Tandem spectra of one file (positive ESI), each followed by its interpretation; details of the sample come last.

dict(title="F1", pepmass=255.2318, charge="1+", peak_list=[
    (57.0702, 910, "C4H9+ (loss of C12H22O2)"),
    (69.0700, 719, "C5H9+ (loss of C11H22O2)"),
    (71.0857, 666, "C5H11+ (loss of C11H20O2)"),
    (81.0699, 795, "C6H9+ (loss of C10H22O2)"),
    (83.0856, 999, "C6H11+ (loss of C10H20O2)"),
    (89.0598, 699),
    (95.0855, 764, "C7H11+ (loss of C9H20O2)"),
    (97.1012, 595, "C7H13+ (loss of C9H18O2)"),
    (219.2102, 676, "C16H27+ (loss of 2 H2O)"),
    (239.1486, 582)
])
Composition C16H31O2+; not identified further. Likely class: Fatty Acyls. (p = 1.00). RT 55 s.

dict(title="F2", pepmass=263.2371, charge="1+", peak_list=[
    (67.0544, 219, "C5H7+ (loss of C13H24O)"),
    (81.0700, 427, "C6H9+ (loss of C12H22O)"),
    (95.0856, 481, "C7H11+ (loss of C11H20O)"),
    (109.1013, 345, "C8H13+ (loss of C10H18O)"),
    (121.1013, 163, "C9H13+ (loss of C9H18O)"),
    (123.1169, 173, "C9H15+ (loss of C9H16O)"),
    (133.1013, 180, "C10H13+ (loss of C8H18O)"),
    (147.1169, 146, "C11H15+ (loss of C7H16O)"),
    (245.2265, 543, "C18H29+ (loss of H2O)"),
    (263.2371, 999, "C18H31O+ precursor")
])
Composition C18H31O+; not identified further. Likely class: Fatty Acyls. (p = 1.00). RT 57 s.

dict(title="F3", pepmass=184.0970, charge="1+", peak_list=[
    (80.0495, 110, "C5H6N+ (loss of C4H8O3)"),
    (84.9597, 58),
    (122.0601, 254, "C7H8NO+ (loss of C2H6O2)"),
    (125.0598, 274, "C7H9O2+ (loss of C2H5NO)"),
    (139.0754, 370, "C8H11O2+ (loss of CH3NO)"),
    (142.0863, 67, "C7H12NO2+ (loss of C2H2O)"),
    (157.0860, 54, "C8H13O3+ (loss of HCN)"),
    (166.0862, 101, "C9H12NO2+ (loss of H2O)"),
    (167.0703, 221, "C9H11O3+ (loss of NH3)"),
    (184.0969, 999, "C9H14NO3+ precursor")
])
Composition C9H14NO3+; not identified further. (p = 0.99). RT 58 s.

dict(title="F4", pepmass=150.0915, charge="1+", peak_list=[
    (81.0699, 119, "C6H9+ (loss of C3H3NO)"),
    (93.0699, 78, "C7H9+ (loss of C2H3NO)"),
    (105.0336, 118, "C7H5O+ (loss of C2H7N)"),
    (105.0699, 142, "C8H9+ (loss of CH3NO)"),
    (108.0809, 77, "C7H10N+ (loss of C2H2O)"),
    (109.0648, 140, "C7H9O+ (loss of C2H3N)"),
    (123.0441, 115),
    (123.0804, 90, "C8H11O+ (loss of HCN)"),
    (133.0649, 83, "C9H9O+ (loss of NH3)"),
    (150.0914, 999, "C9H12NO+ precursor")
])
Composition C9H12NO+; not identified further. (p = 0.99). RT 59 s.

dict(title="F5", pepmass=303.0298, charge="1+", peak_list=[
    (113.0597, 584, "C6H9O2+ (loss of C6H4Cl2N2O)"),
    (118.0652, 202, "C8H8N+ (loss of C4H5Cl2NO3)"),
    (130.0652, 167, "C9H8N+ (loss of C3H5Cl2NO3)"),
    (146.0601, 197, "C9H8NO+ (loss of C3H5Cl2NO2)"),
    (158.0601, 257, "C10H8NO+ (loss of C2H5Cl2NO2)"),
    (163.0866, 252, "C9H11N2O+ (loss of C3H2Cl2O2)"),
    (219.0319, 209, "C11H8ClN2O+ (loss of CH5ClO2)"),
    (255.0084, 170, "C11H9Cl2N2O+ (loss of CH4O2)"),
    (273.0193, 999, "C11H11Cl2N2O2+ (loss of CH2O)"),
    (285.0192, 500, "C12H11Cl2N2O2+ (loss of H2O)")
])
Likely formula C12H12Cl2N2O3 ([M+H]+, ion C12H13Cl2N2O3+). (p = 0.92). RT 60 s.

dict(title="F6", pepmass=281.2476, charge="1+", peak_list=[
    (57.0702, 369, "C4H9+"),
    (69.0700, 938, "C5H9+"),
    (81.0699, 614, "C6H9+"),
    (83.0855, 931, "C6H11+ (loss of C12H22O2)"),
    (95.0855, 647, "C7H11+ (loss of C11H22O2)"),
    (97.1012, 999, "C7H13+ (loss of C11H20O2)"),
    (109.1012, 460, "C8H13+ (loss of C10H20O2)"),
    (111.1168, 464, "C8H15+ (loss of C10H18O2)"),
    (245.2263, 739, "C18H29+ (loss of 2 H2O)"),
    (263.2369, 663, "C18H31O+ (loss of H2O)")
])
Composition C18H33O2+; not identified further. Likely class: Fatty Acyls. (p = 1.00). RT 60 s.

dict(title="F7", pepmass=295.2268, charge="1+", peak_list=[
    (67.0544, 250, "C5H7+"),
    (69.0700, 201, "C5H9+"),
    (79.0543, 172, "C6H7+"),
    (81.0700, 301, "C6H9+"),
    (93.0700, 302, "C7H9+"),
    (95.0492, 210, "C6H7O+"),
    (95.0856, 209, "C7H11+"),
    (107.0856, 218, "C8H11+ (loss of C10H20O3)"),
    (151.1118, 525, "C10H15O+ (loss of C8H16O2)"),
    (277.2162, 999, "C18H29O2+ (loss of H2O)")
])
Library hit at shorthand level: FA 18:3;O | C18H30O3 | [M+H]+. (fatty acid). RT 61 s.

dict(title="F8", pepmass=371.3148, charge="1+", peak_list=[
    (55.0546, 87, "C4H7+"),
    (57.0702, 214, "C4H9+ (*CCCC)"),
    (71.0856, 328, "C5H11+"),
    (73.0285, 60),
    (83.0492, 86, "C5H7O+"),
    (91.0575, 85),
    (101.0598, 546, "C5H9O2+"),
    (111.0441, 560, "C6H7O2+"),
    (129.0547, 892, "C6H9O3+"),
    (147.0653, 999, "C6H11O4+")
])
C22H42O4, seen as [M+H]+. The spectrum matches Di(2-ethylhexyl) adipate, O(CC(CC)CCCC)C(=O)CCCCC(=O)OCC(CC)CCCC (MSI level 2). Class: Lipids and lipid-like molecules > Fatty Acyls. RT 66 s.

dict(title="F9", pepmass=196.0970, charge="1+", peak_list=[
    (81.0699, 69, "C6H9+ (loss of C4H5NO3)"),
    (109.0649, 63, "C7H9O+ (loss of C3H5NO2)"),
    (113.9637, 69),
    (136.0394, 130, "C7H6NO2+ (loss of C3H8O)"),
    (137.0598, 172, "C8H9O2+ (loss of C2H5NO)"),
    (150.0913, 72, "C9H12NO+ (loss of CH2O2)"),
    (154.0498, 51, "C7H8NO3+ (loss of C3H6)"),
    (178.0862, 246, "C10H12NO2+ (loss of H2O)"),
    (179.0702, 44, "C10H11O3+ (loss of NH3)"),
    (196.0969, 999, "C10H14NO3+ precursor")
])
Composition C10H14NO3+; not identified further. (p = 0.99). RT 66 s.

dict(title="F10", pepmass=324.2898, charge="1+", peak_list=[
    (57.0702, 179, "C4H9+"),
    (62.0603, 999, "C2H8NO+"),
    (69.0699, 180, "C5H9+"),
    (71.0856, 159, "C5H11+"),
    (81.0699, 197, "C6H9+"),
    (95.0855, 198, "C7H11+"),
    (97.1013, 150, "C7H13+"),
    (265.2526, 159, "C18H33O+ (loss of C2H5NO)"),
    (276.9938, 142),
    (324.2901, 188, "C20H38NO2+ precursor")
])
N-acylethanolamine; NAE 18:2; C20H37NO2; [M+H]+. RT 67 s.

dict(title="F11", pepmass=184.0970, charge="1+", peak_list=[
    (80.0495, 47, "C5H6N+ (loss of C4H8O3)"),
    (84.9597, 60),
    (122.0601, 96, "C7H8NO+ (loss of C2H6O2)"),
    (125.0598, 270, "C7H9O2+ (loss of C2H5NO)"),
    (139.0754, 360, "C8H11O2+ (loss of CH3NO)"),
    (141.0546, 124, "C7H9O3+ (loss of C2H5N)"),
    (157.0860, 46, "C8H13O3+ (loss of HCN)"),
    (166.0861, 95, "C9H12NO2+ (loss of H2O)"),
    (167.0703, 225, "C9H11O3+ (loss of NH3)"),
    (184.0969, 999, "C9H14NO3+ precursor")
])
Composition C9H14NO3+; not identified further. (p = 1.00). RT 69 s.

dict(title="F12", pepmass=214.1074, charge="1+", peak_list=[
    (57.0702, 101, "C4H9+ (loss of C6H7NO4)"),
    (85.0648, 66, "C5H9O+ (loss of C5H7NO3)"),
    (86.0964, 117, "C5H12N+ (loss of C5H4O4)"),
    (149.9404, 39),
    (151.0730, 82),
    (154.0862, 31),
    (169.0975, 32),
    (172.0968, 999, "C8H14NO3+ (loss of C2H2O)"),
    (173.1004, 52),
    (214.1074, 267, "C10H16NO4+ precursor")
])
Composition C10H16NO4+; not identified further. (p = 1.00). RT 71 s.

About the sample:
Sample origin: Alternaria
MS platform: Q Exactive
Material: fungal culture extract
Time: 3 weeks
Method: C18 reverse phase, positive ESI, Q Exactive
Extract: ethyl acetate
Study: Chemical and Genetic Fungal Diversity
Keywords: LCMS, ALTERNARIA
